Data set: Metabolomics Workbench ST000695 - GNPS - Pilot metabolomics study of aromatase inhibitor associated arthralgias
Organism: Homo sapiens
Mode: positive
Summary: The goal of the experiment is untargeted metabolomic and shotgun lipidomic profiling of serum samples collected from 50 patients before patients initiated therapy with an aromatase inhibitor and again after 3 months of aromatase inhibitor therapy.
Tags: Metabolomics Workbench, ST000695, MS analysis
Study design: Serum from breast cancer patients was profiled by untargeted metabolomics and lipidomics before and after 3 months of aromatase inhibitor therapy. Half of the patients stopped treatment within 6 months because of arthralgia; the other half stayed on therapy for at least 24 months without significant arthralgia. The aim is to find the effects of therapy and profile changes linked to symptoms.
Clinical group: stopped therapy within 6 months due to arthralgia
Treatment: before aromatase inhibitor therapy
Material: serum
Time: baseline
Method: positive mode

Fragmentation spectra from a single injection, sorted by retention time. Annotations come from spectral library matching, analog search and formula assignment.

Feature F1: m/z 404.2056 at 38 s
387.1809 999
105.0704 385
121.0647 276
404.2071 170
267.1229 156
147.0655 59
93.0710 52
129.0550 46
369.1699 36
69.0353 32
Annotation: Ion C22H30NO6+, likely [M+NH4]+ of C22H26O6; structure open.
Peaks:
93.0710 C7H9+
105.0704 C8H9+
121.0647 C8H9O+
129.0550 C6H9O3+
147.0655 C6H11O4+
267.1229 C14H19O5+
387.1809 C22H27O6+ (NH3 lost)
404.2071 precursor
Ranked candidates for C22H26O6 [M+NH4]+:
Cc1ccc(C2OC3COC(c4ccc(C)cc4)OC3C(C(O)CO)O2)cc1, p=47%
Cc1cccc(C2OC3COC(c4cccc(C)c4)OC3C(C(O)CO)O2)c1, p=6%
Cc1ccccc1C1OC2COC(c3ccccc3C)OC2C(C(O)CO)O1, p=5%
Cc1ccc(C2OCC(C3OC(c4ccc(C)cc4)OC3C(O)CO)O2)cc1, p=4%
other, p=38%

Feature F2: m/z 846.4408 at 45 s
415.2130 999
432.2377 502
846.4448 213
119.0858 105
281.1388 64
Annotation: Unassigned.

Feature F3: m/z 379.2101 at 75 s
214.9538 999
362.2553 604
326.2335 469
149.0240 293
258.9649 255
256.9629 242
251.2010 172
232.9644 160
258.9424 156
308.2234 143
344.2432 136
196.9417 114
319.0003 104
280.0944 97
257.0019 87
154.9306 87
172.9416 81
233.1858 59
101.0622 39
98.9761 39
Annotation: No annotation.

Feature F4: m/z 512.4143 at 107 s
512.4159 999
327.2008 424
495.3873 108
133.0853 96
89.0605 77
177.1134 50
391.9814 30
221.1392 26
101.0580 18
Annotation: Ion C26H58NO8+, likely [M+NH4]+ of C26H54O8; structure open. Class: Organooxygen compounds.
Peaks:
89.0605 C4H9O2+
133.0853 C6H13O3+
177.1134 C8H17O4+
221.1392 C10H21O5+
327.2008 C14H31O8+
495.3873 C26H55O8+ (NH3 lost)
512.4159 precursor
Ranked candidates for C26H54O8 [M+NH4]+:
Dodecylheptaglycol, CCCCCCCCCCCCOCCOCCOCCOCCOCCOCCOCCO, p=18%
CCCCCCCCCCC(C)OCCOCCOCCOCCOCCOCCOCCO (in silico), p=7%
CCCCCCCC(CCCC)OCCOCCOCCOCCOCCOCCOCCO, p=6%
other, p=69%

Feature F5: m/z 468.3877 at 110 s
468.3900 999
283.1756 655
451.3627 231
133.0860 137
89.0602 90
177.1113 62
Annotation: Ion C24H54NO7+, likely [M+NH4]+ of C24H50O7; structure open.
Peaks:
283.1756 C12H27O7+
451.3627 C24H51O7+ (NH3 lost)
468.3900 precursor
Ranked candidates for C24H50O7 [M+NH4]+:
Hexaethylene glycol monododecyl ether, CCCCCCCCCCCCOCCOCCOCCOCCOCCOCCO, p=45%
CCCCCCCCCCC(C)OCCOCCOCCOCCOCCOCCO (in silico), p=4%
CCCCCCCC(CCCC)OCCOCCOCCOCCOCCOCCO, p=3%
other, p=48%

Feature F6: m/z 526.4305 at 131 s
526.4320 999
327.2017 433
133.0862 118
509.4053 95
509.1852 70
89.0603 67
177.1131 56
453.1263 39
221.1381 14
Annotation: Ion C27H60NO8+, likely [M+NH4]+ of C27H56O8; structure open.
Peaks:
327.2017 C14H31O8+
509.4053 C27H57O8+ (NH3 lost)
526.4320 precursor

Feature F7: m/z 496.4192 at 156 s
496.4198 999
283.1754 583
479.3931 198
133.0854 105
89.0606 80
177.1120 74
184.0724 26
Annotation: Ion C26H58NO7+, likely [M+NH4]+ of C26H54O7; structure open. Class: Organooxygen compounds.
Peaks:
283.1754 C12H27O7+
479.3931 C26H55O7+ (NH3 lost)
496.4198 precursor
Ranked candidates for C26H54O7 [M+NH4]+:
3,6,9,12,15,18-Hexaoxadotriacontan-1-ol, CCCCCCCCCCCCCCOCCOCCOCCOCCOCCOCCO, p=30%
CCCCCCCCCCCCC(C)OCCOCCOCCOCCOCCOCCO (in silico), p=7%
other, p=63%

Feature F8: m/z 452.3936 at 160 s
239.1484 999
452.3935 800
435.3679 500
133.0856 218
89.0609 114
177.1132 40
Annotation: Ion C24H54NO6+, likely [M+NH4]+ of C24H50O6; structure open.
Peaks:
239.1484 C10H23O6+
435.3679 C24H51O6+ (NH3 lost)
452.3935 precursor
Ranked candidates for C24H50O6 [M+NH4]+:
CCCCCCCCCCCCCCOCCOCCOCCOCCOCCO, p=43%
CCCCCCCCCCCCC(C)OCCOCCOCCOCCOCCO (in silico), p=5%
other, p=52%

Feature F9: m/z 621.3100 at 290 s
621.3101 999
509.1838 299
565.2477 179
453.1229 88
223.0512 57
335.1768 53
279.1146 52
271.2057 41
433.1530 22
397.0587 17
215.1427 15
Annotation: Ion C33H51O7P2+, likely [M+H]+ of C33H50O7P2; structure open.
Peaks:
215.1427 C15H19O+
271.2057 C19H27O+
397.0587 C17H19O7P2+
433.1530 C19H31O7P2+
453.1229 C21H27O7P2+
509.1838 C25H35O7P2+
565.2477 C29H43O7P2+ (C4H8 lost)
621.3101 precursor
Ranked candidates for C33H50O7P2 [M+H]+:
CC(C)(C)c1ccc(OP2OCC3(CO2)COP(=O)(Oc2ccc(C(C)(C)C)cc2C(C)(C)C)OC3)c(C(C)(C)C)c1, p=30%
CC(C)(C)c1ccc(OP2(=O)OCC3(CO2)COP(=O)(c2ccc(C(C)(C)C)cc2C(C)(C)C)OC3)c(C(C)(C)C)c1 (in silico), p=4%
other, p=66%

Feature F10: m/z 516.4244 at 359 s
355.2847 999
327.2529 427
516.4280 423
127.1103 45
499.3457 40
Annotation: Ion C29H58NO6+, likely [M+NH4]+ of C29H54O6; structure open.
Peaks:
327.2529 C19H35O4+
355.2847 C21H39O4+
516.4280 precursor

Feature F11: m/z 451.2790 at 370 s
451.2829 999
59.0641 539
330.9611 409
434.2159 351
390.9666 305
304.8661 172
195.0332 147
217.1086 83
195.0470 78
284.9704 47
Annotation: Not annotated.

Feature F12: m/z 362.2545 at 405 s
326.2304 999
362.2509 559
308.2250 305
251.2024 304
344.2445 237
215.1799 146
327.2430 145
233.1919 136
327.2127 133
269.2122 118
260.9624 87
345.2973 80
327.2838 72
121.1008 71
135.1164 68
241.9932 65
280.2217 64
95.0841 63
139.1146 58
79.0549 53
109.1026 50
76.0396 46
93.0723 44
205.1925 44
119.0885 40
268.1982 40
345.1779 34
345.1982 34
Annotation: Ion C18H36NO6+, likely [M+H]+ of C18H35NO6; structure open.
Peaks:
76.0396 C2H6NO2+
79.0549 C6H7+
109.1026 C8H13+
121.1008 C9H13+
135.1164 C10H15+
215.1799 C16H23+
233.1919 C16H25O+
251.2024 C16H27O2+
269.2122 C16H29O3+ (C2H7NO3 lost)
308.2250 C18H30NO3+ (3 H2O lost)
326.2304 C18H32NO4+ (2 H2O lost)
344.2445 C18H34NO5+ (H2O lost)
362.2509 precursor
Ranked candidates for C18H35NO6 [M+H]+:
O=C(O)CNC(=O)CCCCCCCC(O)C(O)CCCCCCO (in silico), p=19%
other, p=81%

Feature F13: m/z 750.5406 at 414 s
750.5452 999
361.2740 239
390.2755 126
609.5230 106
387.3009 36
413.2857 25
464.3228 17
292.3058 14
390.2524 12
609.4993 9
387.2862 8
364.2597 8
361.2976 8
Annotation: Ion C43H77NO7P+, likely [M+H]+ of C43H76NO7P; structure open. Class: Glycerophospholipids.
Peaks:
361.2740 C23H37O3+
387.3009 C22H44O3P+
390.2755 C20H41NO4P+
750.5452 precursor

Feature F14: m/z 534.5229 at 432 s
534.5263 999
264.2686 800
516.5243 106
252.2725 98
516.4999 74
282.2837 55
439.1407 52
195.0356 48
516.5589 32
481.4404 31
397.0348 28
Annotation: Ion formula C35H68NO2+; adduct and structure open. Another ion of the same compound would help confirm this.
Peaks:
264.2686 C18H34N+
534.5263 precursor

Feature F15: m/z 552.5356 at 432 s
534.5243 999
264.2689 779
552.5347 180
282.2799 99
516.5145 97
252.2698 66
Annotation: ceramide; Cer 18:1;O2/17:0; C35H69NO3; [M+H]+. Double-bond positions are not determined.
Peaks:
252.2698 C17H34N+
264.2689 C18H34N+
282.2799 C18H36NO+
516.5145 C35H66NO+ (2 H2O lost)
534.5243 C35H68NO2+ (H2O lost)
552.5347 precursor

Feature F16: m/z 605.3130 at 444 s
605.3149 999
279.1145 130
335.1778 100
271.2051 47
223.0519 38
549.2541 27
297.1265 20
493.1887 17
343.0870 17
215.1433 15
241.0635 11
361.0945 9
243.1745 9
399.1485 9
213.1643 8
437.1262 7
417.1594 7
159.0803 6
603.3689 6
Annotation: Neutral formula C33H50O6P2 ([M+H]+); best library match Bis (2,4-di-tert-butylphenyl) pentaerythritol diphosphite, SMILES CC(C)(C)c1ccc(OP2OCC3(CO2)COP(Oc2ccc(C(C)(C)C)cc2C(C)(C)C)OC3)c(C(C)(C)C)c1.
Peaks:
159.0803 C11H11O+
213.1643 C16H21+
215.1433 C15H19O+
223.0519 C11H12O3P+
243.1745 C17H23O+
271.2051 C19H27O+
605.3149 precursor

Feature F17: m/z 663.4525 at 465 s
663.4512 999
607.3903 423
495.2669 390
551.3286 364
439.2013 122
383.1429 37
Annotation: Tris(2,4-di-tert-butylphenyl)phosphate, C42H63O4P, [M+H]+, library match (level 2). SMILES CC(C)(C)c1ccc(OP(=O)(Oc2ccc(C(C)(C)C)cc2C(C)(C)C)Oc2ccc(C(C)(C)C)cc2C(C)(C)C)c(C(C)(C)C)c1.
Peaks:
383.1429 C22H24O4P+
439.2013 C26H32O4P+
495.2669 C30H40O4P+
551.3286 C34H48O4P+
607.3903 C38H56O4P+ (C4H8 lost)
663.4512 precursor

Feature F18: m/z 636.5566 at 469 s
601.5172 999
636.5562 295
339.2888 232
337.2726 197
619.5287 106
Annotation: Fragments are those of a diacylglycerol. Mass fits DG 18:1_18:2, C39H70O5, as [M+NH4]+.
Peaks:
337.2726 C21H37O3+
339.2888 C21H39O3+
601.5172 C39H69O4+ (H2O + NH3 lost)
619.5287 C39H71O5+ (NH3 lost)
636.5562 precursor

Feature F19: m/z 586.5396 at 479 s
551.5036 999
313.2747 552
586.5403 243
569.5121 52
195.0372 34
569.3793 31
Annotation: Fragments are those of a diacylglycerol. Mass fits DG 16:0_16:0, C35H68O5, as [M+NH4]+.
Peaks:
313.2747 C19H37O3+
551.5036 C35H67O4+ (H2O + NH3 lost)
569.5121 C35H69O5+ (NH3 lost)
586.5403 precursor

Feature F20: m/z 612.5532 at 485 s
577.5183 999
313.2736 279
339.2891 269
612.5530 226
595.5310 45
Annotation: Lipid: DG 16:0_18:1 (C37H70O5, [M+NH4]+). Double-bond positions are not determined.
Peaks:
313.2736 C19H37O3+
339.2891 C21H39O3+
577.5183 C37H69O4+ (H2O + NH3 lost)
595.5310 C37H71O5+ (NH3 lost)
612.5530 precursor

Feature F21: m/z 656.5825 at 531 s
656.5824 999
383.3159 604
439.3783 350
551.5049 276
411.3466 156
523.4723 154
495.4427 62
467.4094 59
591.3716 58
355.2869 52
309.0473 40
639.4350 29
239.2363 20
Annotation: [M+NH4]+ of TG 36:0, C39H74O6 (rule-based lipid annotation).
Peaks:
355.2869 C21H39O4+
383.3159 C23H43O4+
411.3466 C25H47O4+
439.3783 C27H51O4+
467.4094 C29H55O4+
495.4427 C31H59O4+
523.4723 C33H63O4+
551.5049 C35H67O4+
656.5824 precursor

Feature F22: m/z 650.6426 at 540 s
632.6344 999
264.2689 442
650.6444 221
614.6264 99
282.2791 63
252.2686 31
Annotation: Cer 18:1;O2/24:0, C42H83NO3, [M+H]+; ceramide by its class-specific fragments.
Peaks:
264.2689 C18H34N+
282.2791 C18H36NO+
614.6264 C42H80NO+ (2 H2O lost)
632.6344 C42H82NO2+ (H2O lost)
650.6444 precursor
